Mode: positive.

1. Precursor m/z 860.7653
523.4702:3[C33H63O4+] 551.5005:2[C35H67O4+] 561.4852:16[C36H65O4+] 563.5013:22[C36H67O4+] 565.5126:1 573.4844:2[C37H65O4+] 575.5010:9[C37H67O4+] 577.5140:1 587.5007:10[C38H67O4+] 589.5154:3[C38H69O4+] 601.5169:15[C39H69O4+] 603.5313:3[C39H71O4+] 796.7340:4[C49H98NO6+ (C5H4 lost)] 842.8276:1 843.7377:3 860.7640:100[precursor]
What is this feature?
triacylglycerol; TG 51:3; C54H98O6; [M+NH4]+. Sum composition; the individual chains are not resolved. Retention 623 s.

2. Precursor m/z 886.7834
561.4833:1 563.4991:3 575.4997:2[C37H67O4+] 587.5007:13[C38H67O4+] 589.5161:33[C38H69O4+] 591.5308:3 599.5009:15[C39H67O4+] 601.5160:11[C39H69O4+] 613.5159:2[C40H69O4+] 860.7648:4[C54H102NO6+ (C2H2 lost)] 868.8403:2 869.7531:10 886.7783:100[precursor]
What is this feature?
[M+NH4]+ of TG 53:4, C56H100O6 (rule-based lipid annotation). Sum composition; the individual chains are not resolved. Retention 623 s.

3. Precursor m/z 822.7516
523.4705:34[C33H63O4+] 549.4860:45[C35H65O4+] 551.5016:8[C35H67O4+] 577.5169:25[C37H69O4+] 822.7496:100[precursor]
Annotation?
Lipid: TG 48:1 (C51H96O6, [M+NH4]+). Sum composition; the individual chains are not resolved. Retention 624 s.

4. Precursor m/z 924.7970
287.2361:2[C20H31O+] 313.2542:2[C22H33O+] 339.2883:2[C21H39O3+] 575.5000:2[C37H67O4+] 577.5161:21[C37H69O4+] 601.5154:4[C39H69O4+] 603.5316:25[C39H71O4+] 611.8760:5 612.8828:4 613.8873:2 623.4993:4 625.5157:15[C41H69O4+] 627.5309:6[C41H71O4+] 651.5311:9[C43H71O4+] 907.7695:14[C59H103O6+ (NH3 lost)] 916.3343:5 921.8326:2 924.7935:100[precursor]
Which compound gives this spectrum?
Level 3: TG 56:6 | C59H102O6 | [M+NH4]+. Retention 628 s.

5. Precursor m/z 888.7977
369.3507:5[C27H45+] 575.5010:3[C37H67O4+] 577.5164:1[C37H69O4+] 589.5166:27[C38H69O4+] 591.5316:20[C38H71O4+] 601.5167:19[C39H69O4+] 603.5317:5[C39H71O4+] 615.5311:5[C40H71O4+] 714.6145:2 871.7687:3 888.7953:100[precursor]
Best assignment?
triacylglycerol; TG 53:3; C56H102O6; [M+NH4]+. Sum composition; the individual chains are not resolved. Retention 635 s.

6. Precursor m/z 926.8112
287.2359:1[C20H31O+] 289.2518:1[C20H33O+] 339.2880:1[C21H39O3+] 577.5160:6[C37H69O4+] 599.5007:1[C39H67O4+] 601.5144:3 603.5313:17[C39H71O4+] 604.5344:7 605.5466:10[C39H73O4+] 625.5148:5 627.5316:17[C41H71O4+] 629.5466:5[C41H73O4+] 653.5459:6 891.7732:1 903.8137:7 909.7849:10[C59H105O6+ (NH3 lost)] 923.8423:1 926.8085:100[precursor]
Annotation?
[M+NH4]+ of TG 56:5, C59H104O6 (rule-based lipid annotation). Only the total of carbons and double bonds is known. Retention 636 s.

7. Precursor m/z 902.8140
577.5167:7[C37H69O4+] 601.5161:42[C39H69O4+] 603.5301:95 605.5458:40 629.5478:12[C41H73O4+] 885.7862:11[C57H105O6+ (NH3 lost)] 902.8094:100[precursor]
Identity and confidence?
Level 3: TG 54:3 | C57H104O6 | [M+NH4]+. Retention 643 s.

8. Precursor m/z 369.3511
81.0714:2 95.0869:3 109.1023:3 119.0859:2[C9H11+] 133.1014:3[C10H13+] 135.1172:6[C10H15+] 147.1172:11[C11H15+] 149.1326:4[C11H17+] 161.1328:12[C12H17+] 175.1481:5[C13H19+] 189.1635:3[C14H21+] 203.1791:2[C15H23+] 215.1792:4[C16H23+] 243.2107:4[C18H27+] 257.2261:3[C19H29+] 259.2419:3[C19H31+] 287.2732:3[C21H35+ (C6H10 lost)] 369.3510:100[precursor]
What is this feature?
The ion is C27H45+. Retention 648 s.

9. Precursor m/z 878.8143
551.4999:4[C35H67O4+] 577.5157:49[C37H69O4+] 579.5308:54 605.5469:52[C39H73O4+] 852.7972:6[C53H106NO6+ (C2H2 lost)] 878.8091:100[precursor]
Identity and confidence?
Level 3: TG 52:1 | C55H104O6 | [M+NH4]+. Retention 653 s.

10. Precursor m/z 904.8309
575.5007:4[C37H67O4+] 577.5168:12[C37H69O4+] 603.5309:63[C39H71O4+] 605.5457:74 607.5619:14 631.5638:16[C41H75O4+] 883.7673:6 887.8010:3[C57H107O6+ (NH3 lost)] 904.8248:100[precursor]
Best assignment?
[M+NH4]+ of TG 54:2, C57H106O6 (rule-based lipid annotation). Retention 654 s.

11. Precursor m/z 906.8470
577.5162:7[C37H69O4+] 605.5474:54[C39H73O4+] 607.5627:29[C39H75O4+] 633.5788:10[C41H77O4+] 906.8414:100[precursor]
What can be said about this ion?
Lipid: TG 54:1 (C57H108O6, [M+NH4]+). Retention 665 s.

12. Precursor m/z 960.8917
430.3744:3 575.4978:12 577.5149:9 601.5143:2 603.5319:11[C39H71O4+] 605.5458:3 633.5794:4[C41H77O4+] 635.5934:6[C41H79O4+] 659.5930:6 661.6089:20[C43H81O4+] 663.6248:15[C43H83O4+] 675.6014:3 687.6232:12 689.6416:1[C45H85O4+] 874.7800:10 934.8727:29 960.8907:100[precursor]
What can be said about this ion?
[M+NH4]+ of TG 58:2, C61H114O6 (rule-based lipid annotation). Sum composition; the individual chains are not resolved. Retention 683 s.

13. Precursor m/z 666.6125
369.3500:100[C27H45+] 429.3711:24[C29H49O2+] 475.2960:5 478.3862:38 492.4016:36 666.6105:22[precursor]
Which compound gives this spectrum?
[M+NH4]+ of CE 18:2, C45H76O2 (rule-based lipid annotation). The chain is known only by its carbons and double bonds. Retention 698 s.

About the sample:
Species: Homo sapiens
Run details: material: plasma
Study: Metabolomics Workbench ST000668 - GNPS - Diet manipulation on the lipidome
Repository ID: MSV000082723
